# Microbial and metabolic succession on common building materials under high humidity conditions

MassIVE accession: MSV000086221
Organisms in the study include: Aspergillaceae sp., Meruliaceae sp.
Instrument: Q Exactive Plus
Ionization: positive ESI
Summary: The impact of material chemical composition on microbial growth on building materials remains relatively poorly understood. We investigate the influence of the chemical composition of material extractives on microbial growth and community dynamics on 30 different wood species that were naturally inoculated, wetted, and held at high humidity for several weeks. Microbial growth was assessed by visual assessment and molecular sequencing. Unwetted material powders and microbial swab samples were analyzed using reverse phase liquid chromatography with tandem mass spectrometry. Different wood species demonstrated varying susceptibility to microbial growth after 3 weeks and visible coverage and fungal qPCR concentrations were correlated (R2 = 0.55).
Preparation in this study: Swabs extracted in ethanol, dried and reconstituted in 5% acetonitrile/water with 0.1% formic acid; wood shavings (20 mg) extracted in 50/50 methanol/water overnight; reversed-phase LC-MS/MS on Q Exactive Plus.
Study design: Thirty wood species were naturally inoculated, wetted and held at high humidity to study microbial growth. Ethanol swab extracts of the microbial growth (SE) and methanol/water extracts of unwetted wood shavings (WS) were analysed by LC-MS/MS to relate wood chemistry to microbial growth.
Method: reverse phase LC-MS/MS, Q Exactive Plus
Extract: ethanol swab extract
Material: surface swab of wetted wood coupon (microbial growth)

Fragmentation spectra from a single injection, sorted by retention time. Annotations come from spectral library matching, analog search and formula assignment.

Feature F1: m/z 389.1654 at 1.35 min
big peaks (over 50%): 81.0334 [C5H5O+]; 109.0284 [C6H5O2+]
mid-size peaks (10 to 50%): 141.0544 [C7H9O3+]
small peaks (up to 10%): 60.0556; 69.0334; 113.0596 [C6H9O2+]; 127.0389 [C6H7O3+]; 159.0651 [C7H11O4+]; 195.0866
Interpretation: Ion formula C14H29O12+; adduct and structure open. Class: Organooxygen compounds.
Structure candidates for C7H14O6 [2M+H]+, most likely first: Quebrachitol, COC1C(O)C(O)C(O)C(O)C1O 0.30; not listed 0.70

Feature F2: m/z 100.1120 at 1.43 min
big peaks (over 50%): 83.0854 [C6H11+ loss of NH3]
mid-size peaks (10 to 50%): 55.0545 [C4H7+ loss of C2H7N]; 56.9650; 60.0446; 61.0075; 70.0126; 83.0491; 100.1120 [precursor]
small peaks (up to 10%): 59.0606; 84.0888
Interpretation: Ion formula C6H14N+; adduct and structure open. Class: Organonitrogen compounds.

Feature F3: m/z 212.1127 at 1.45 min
big peaks (over 50%): 81.0334 [C5H5O+]; 109.0283 [C6H5O2+]
mid-size peaks (10 to 50%): 141.0543 [C7H9O3+ loss of H9NO3]
small peaks (up to 10%): 69.0334; 82.0367; 113.0595; 127.0385 [C6H7O3+ loss of CH11NO3]; 159.0649 [C7H11O4+ loss of 2 H2O + NH3]; 177.0754 [C7H13O5+ loss of H2O + NH3]; 195.0862 [C7H15O6+ loss of NH3]
Interpretation: Formula C7H14O6, ion [M+NH4]+. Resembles Quebrachitol (COC1C(O)C(O)C(O)C(O)C1O) but not peak for peak; possibly an isomer. Class: Organooxygen compounds.

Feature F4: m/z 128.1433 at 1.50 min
big peaks (over 50%): 128.1431 [precursor]
mid-size peaks (10 to 50%): 55.0545 [C4H7+ loss of C4H11N]; 83.0854 [C6H11+ loss of C2H7N]
small peaks (up to 10%): 69.0335; 69.0698 [C5H9+ loss of C3H9N]; 71.0490; 75.0095; 81.0698; 88.0229; 111.0802
Interpretation: Ion formula C8H18N+; adduct and structure open. Class: Organonitrogen compounds.

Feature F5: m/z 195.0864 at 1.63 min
big peaks (over 50%): 81.0334 [C5H5O+]
mid-size peaks (10 to 50%): 89.0595 [C4H9O2+]; 109.0283 [C6H5O2+ loss of CH10O4]; 113.9403; 163.0750; 176.9715; 177.0910
small peaks (up to 10%): 113.9633; 154.9666; 158.9606
Interpretation: Likely formula C7H14O6 ([M+H]+, ion C7H15O6+). Class: Organooxygen compounds.
Structure candidates for C7H14O6 [M+H]+, most likely first: Quebrachitol, COC1C(O)C(O)C(O)C(O)C1O 0.21; not listed 0.79
